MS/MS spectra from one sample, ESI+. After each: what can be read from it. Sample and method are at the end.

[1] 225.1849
57.070	344	C4H9+
69.070	134	C5H9+
81.070	227	C6H9+
83.049	824	C5H7O+
95.086	185	C7H11+
109.101	279	C8H13+
123.117	197	C9H15+
127.112	417	C8H15O+ (loss of C6H10O)
133.101	100
147.117	126	C11H15+ (loss of C3H10O2)
197.190	999	C13H25O+ (loss of CO)
216.987	104
216.999	187
225.185	485	C14H25O2+ precursor
Which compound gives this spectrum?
Ion formula C14H25O2+; adduct and structure open. It comes off at 23.2 min.

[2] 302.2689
81.070	100	C6H9+
83.086	99	C6H11+
95.086	143	C7H11+
97.101	71	C7H13+
109.101	102	C8H13+
123.117	65	C9H15+
135.117	74	C10H15+
137.133	63	C10H17+
207.211	88	C15H27+ (loss of C2H9NO3)
217.196	83	C16H25+ (loss of CH11NO3)
235.206	99	C16H27O+ (loss of CH9NO2)
253.217	94	C16H29O2+ (loss of CH7NO)
271.227	999	C16H31O3+ (loss of CH5N)
285.243	65	C17H33O3+ (loss of NH3)
Best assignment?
Ion formula C17H36NO3+; adduct and structure open. It comes off at 23.6 min.

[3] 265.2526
57.070	79	C4H9+
67.054	119	C5H7+
69.070	125	C5H9+
81.070	216	C6H9+
83.086	141	C6H11+
95.086	237	C7H11+
97.101	115	C7H13+
109.101	198	C8H13+
121.101	236	C9H13+
123.117	96	C9H15+
135.117	225	C10H15+
149.133	122	C11H17+
247.242	242	C18H31+ (loss of H2O)
265.253	999	C18H33O+ precursor
Best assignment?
Ion formula C18H33O+; adduct and structure open. Likely class: Fatty Acyls. It comes off at 23.6 min.

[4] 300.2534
67.054	66	C5H7+
90.055	81	C3H8NO2+
95.086	101	C7H11+
109.101	140	C8H13+
121.101	393	C9H13+
123.117	85	C9H15+
135.117	206	C10H15+
139.112	74	C9H15O+
205.195	999	C15H25+ (loss of C2H9NO3)
215.180	100	C16H23+ (loss of CH11NO3)
233.190	252	C16H25O+ (loss of CH9NO2)
251.201	389	C16H27O2+ (loss of CH7NO)
269.211	129	C16H29O3+ (loss of CH5N)
283.227	191	C17H31O3+ (loss of NH3)
Annotation?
Ion formula C17H34NO3+; adduct and structure open. It comes off at 23.3 min.

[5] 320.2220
66.989	37
80.076	37
153.087	45
180.102	52	C10H14NO2+
213.837	62
217.814	106
217.825	83
222.196	47
244.206	47	C17H26N+ (loss of C2H4O3)
270.185	162	C18H24NO+ (loss of CH6O2)
288.196	850	C18H26NO2+ (loss of CH4O)
304.166	70
320.222	999	C19H30NO3+ precursor
Identity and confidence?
Ion formula C19H30NO3+; adduct and structure open. It comes off at 23.3 min.

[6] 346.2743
81.070	30	C6H9+
87.092	27
95.086	27	C7H11+
109.101	28	C8H13+
121.101	31	C9H13+
151.112	32	C10H15O+
216.041	148
237.186	37	C15H25O2+
279.233	33	C18H31O2+ (loss of C4H5N)
300.269	444	C21H34N+ (loss of CH2O2)
304.168	63
310.253	37	C22H32N+ (loss of 2 H2O)
328.264	576	C22H34NO+ (loss of H2O)
346.274	999	C22H36NO2+ precursor
What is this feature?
Ion formula C22H36NO2+; adduct and structure open. It comes off at 23.4 min.

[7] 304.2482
95.085	188	C7H11+
109.101	116	C8H13+
121.101	194	C9H13+
163.148	207	C12H19+
177.164	351	C13H21+
187.148	384	C14H19+
205.159	649	C14H21O+ (loss of C2H13NO3)
219.211	163
223.169	192	C14H23O2+ (loss of C2H11NO2)
237.185	999	C15H25O2+ (loss of CH9NO2)
237.221	227
269.248	224
273.206	457	C15H29O4+ (loss of CH5N)
287.222	101	C16H31O4+ (loss of NH3)
What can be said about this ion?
Ion C16H34NO4+, likely [M+NH4]+ of C16H30O4; structure open. Likely class: Fatty Acyls. It comes off at 23.1 min.

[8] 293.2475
67.054	372	C5H7+
81.070	690	C6H9+
93.070	193	C7H9+
95.086	751	C7H11+
101.060	317	C5H9O2+
109.101	518	C8H13+
121.101	253	C9H13+
123.117	343	C9H15+
137.133	273	C10H17+
173.133	248
217.057	261
243.211	236	C18H27+ (loss of CH6O2)
261.221	211	C18H29O+ (loss of CH4O)
293.248	999	C19H33O2+ precursor
What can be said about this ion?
Ion formula C19H33O2+; adduct and structure open. Likely class: Fatty Acyls. It comes off at 23.4 min.

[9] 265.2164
67.054	390	C5H7+
79.054	107	C6H7+
81.070	590	C6H9+
93.070	102	C7H9+
95.086	999	C7H11+
109.101	864	C8H13+
121.101	203	C9H13+
123.117	381	C9H15+
135.117	242	C10H15+
137.096	102	C9H13O+
149.133	190	C11H17+
215.180	309	C16H23+ (loss of CH6O2)
233.191	193	C16H25O+ (loss of CH4O)
265.216	651	C17H29O2+ precursor
What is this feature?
Ion formula C17H29O2+; adduct and structure open. Likely class: Fatty Acyls. It comes off at 23.4 min.

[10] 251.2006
59.049	229	C3H7O+
67.054	134	C5H7+
81.070	182	C6H9+
95.086	480	C7H11+
99.080	134	C6H11O+
107.085	172	C8H11+
109.101	310	C8H13+
121.101	190	C9H13+
123.117	140	C9H15+
125.096	153	C8H13O+
135.117	193	C10H15+
215.180	151	C16H23+ (loss of 2 H2O)
233.190	336	C16H25O+ (loss of H2O)
251.201	999	C16H27O2+ precursor
What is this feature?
Ion formula C16H27O2+; adduct and structure open. It comes off at 23.0 min.

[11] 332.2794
83.086	380	C6H11+
95.086	247	C7H11+
97.101	540	C7H13+
113.096	205	C7H13O+
115.112	416	C7H15O+
125.096	196	C8H13O+
129.128	441	C8H17O+
155.107	248	C9H15O2+
187.133	525	C10H19O3+
189.112	374	C9H17O4+
203.128	329	C10H19O4+
233.190	252	C16H25O+ (loss of C2H13NO3)
251.201	823	C16H27O2+ (loss of C2H11NO2)
283.227	999	C17H31O3+ (loss of CH7NO)
Best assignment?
Ion C18H38NO4+, likely [M+NH4]+ of C18H34O4; structure open. It comes off at 23.0 min.

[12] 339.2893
55.055	52	C4H7+
57.070	54	C4H9+
67.054	46	C5H7+
69.070	125	C5H9+
81.070	94	C6H9+
83.086	97	C6H11+
95.086	117	C7H11+
97.101	93	C7H13+
109.101	92	C8H13+
121.101	74	C9H13+
135.117	77	C10H15+
149.132	52	C11H17+
265.252	100	C18H33O+ (loss of C3H6O2)
339.289	999	C21H39O3+ precursor
Identity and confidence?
Ion formula C21H39O3+; adduct and structure open. Likely class: Glycerolipids. It comes off at 23.6 min.

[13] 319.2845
57.070	220	C4H9+
71.086	200	C5H11+
85.101	200	C6H13+
89.060	999
95.085	29
99.117	35	C7H15+
107.070	109	C4H11O3+
133.086	216
151.097	521	C6H15O4+
157.084	47
169.196	32
185.115	87
287.201	29
319.284	50	C18H39O4+ precursor
Best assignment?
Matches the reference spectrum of Triethylene Glycol Monododecyl Ether. Formula C18H38O4, ion [M+H]+, structure CCCCCCCCCCCCOCCOCCOCCO. Chain isomers are possible. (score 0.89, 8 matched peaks). It comes off at 23.3 min.

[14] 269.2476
69.070	276	C5H9+
81.070	238	C6H9+
83.086	341	C6H11+
95.086	239	C7H11+
97.101	244	C7H13+
107.086	195	C8H11+
121.101	373	C9H13+
123.117	213	C9H15+
135.117	431	C10H15+
149.133	308
163.148	195
219.211	999	C16H27+ (loss of CH6O2)
237.221	634	C16H29O+ (loss of CH4O)
269.248	232	C17H33O2+ precursor
Identity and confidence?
Ion formula C17H33O2+; adduct and structure open. Likely class: Fatty Acyls. It comes off at 23.4 min.

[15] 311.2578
67.054	117	C5H7+
69.070	96	C5H9+
81.070	209	C6H9+
95.086	208	C7H11+
109.101	168	C8H13+
121.101	98	C9H13+
123.117	96	C9H15+
125.096	113	C8H13O+
135.117	116	C10H15+
219.015	97
243.211	107	C18H27+ (loss of CH8O3)
261.221	176	C18H29O+ (loss of CH6O2)
279.233	353	C18H31O2+ (loss of CH4O)
311.256	999	C19H35O3+ precursor
Identity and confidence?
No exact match. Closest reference: 8-hydroxy-8-(3-octyloxiran-2-yl)octanoic acid, CCCCCCCCC1OC1C(O)CCCCCCC(=O)O ([M+H-H2O]+ 297.2424), shifted by +14.0157 (+CH2). That gives C19H35O3+. The formula is firmer than the structure. It comes off at 23.5 min.

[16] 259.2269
69.070	392	C5H9+
81.070	253	C6H9+
83.086	293	C6H11+
93.070	188	C7H9+
95.086	297	C7H11+
97.101	273	C7H13+
107.086	268	C8H11+
109.101	229	C8H13+
121.101	510	C9H13+
135.117	600	C10H15+
149.133	408
191.179	999	C14H23+ (loss of CH8O3)
209.190	509	C14H25O+ (loss of CH6O2)
245.175	253
Annotation?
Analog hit: Methyl 12-hydroxyoctadecanoate | CCCCCCC(O)CCCCCCCCCCC(=O)OC | [M+H]+ | delta -56.0626 | -C4H8. That gives C15H30O3 ([M+H]+). Probably C4H8 fewer (shorter chain); the site is not known. The formula is firmer than the structure. It comes off at 23.4 min.

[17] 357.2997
67.054	159	C5H7+
69.070	229	C5H9+
81.070	303	C6H9+
83.086	250	C6H11+
95.086	412	C7H11+
97.101	285	C7H13+
107.086	169	C8H11+
109.101	292	C8H13+
121.101	494	C9H13+
135.117	448	C10H15+
149.133	269	C11H17+
247.242	733	C18H31+
265.253	999	C18H33O+ (loss of C3H8O3)
339.290	866	C21H39O3+ (loss of H2O)
Best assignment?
C21H40O4, seen as [M+H]+: MG 18:1. Double-bond position and branching are not determined. (monoacylglycerol). It comes off at 23.6 min.

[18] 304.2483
95.086	70	C7H11+
109.101	34
111.117	37
121.101	67	C9H13+
135.117	40
177.164	199	C13H21+
187.148	83	C14H19+
195.175	137	C13H23O+
219.211	34
223.169	34
227.201	71	C14H27O2+ (loss of C2H7NO2)
269.248	42
273.206	999	C15H29O4+ (loss of CH5N)
287.221	41	C16H31O4+ (loss of NH3)
What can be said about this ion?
Ion formula C16H34NO4+; adduct and structure open. It comes off at 23.5 min.

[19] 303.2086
81.070	370	C6H9+
83.086	229	C6H11+
95.086	448	C7H11+
97.101	211	C7H13+
109.101	329	C8H13+
121.101	256	C9H13+
133.101	301	C10H13+
135.117	221	C10H15+
137.133	228	C10H17+
147.117	263	C11H15+
151.148	225	C11H19+
161.133	222	C12H17+
217.195	999	C16H25+ (loss of C2H7KO)
235.206	747	C16H27O+ (loss of C2H5K)
Best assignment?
Ion formula C18H32KO+; adduct and structure open. This ion alone may not settle the call. It comes off at 23.6 min.

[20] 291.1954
93.070	168	C7H9+
95.086	131	C7H11+
109.101	117	C8H13+
119.085	112	C9H11+
121.101	225	C9H13+
133.101	138	C10H13+
135.117	162	C10H15+
147.117	149	C11H15+
163.148	103	C12H19+
177.164	125	C13H21+
191.143	280	C13H19O+
259.169	138	C17H23O2+ (loss of CH4O)
259.206	120
291.195	999	C18H27O3+ precursor
Annotation?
Ion formula C18H27O3+; adduct and structure open. It comes off at 23.0 min.

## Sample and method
Listed for the study as a whole: Synechococcus, environmental samples
Acquired on: Q Exactive HF
Preparation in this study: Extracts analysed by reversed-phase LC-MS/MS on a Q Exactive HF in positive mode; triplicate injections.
Method: positive mode LC-MS/MS, Q Exactive HF
Project: DOM Interlab-LCMS 2021 - Lab24
Tags: InterLab Study, DOM
Accession: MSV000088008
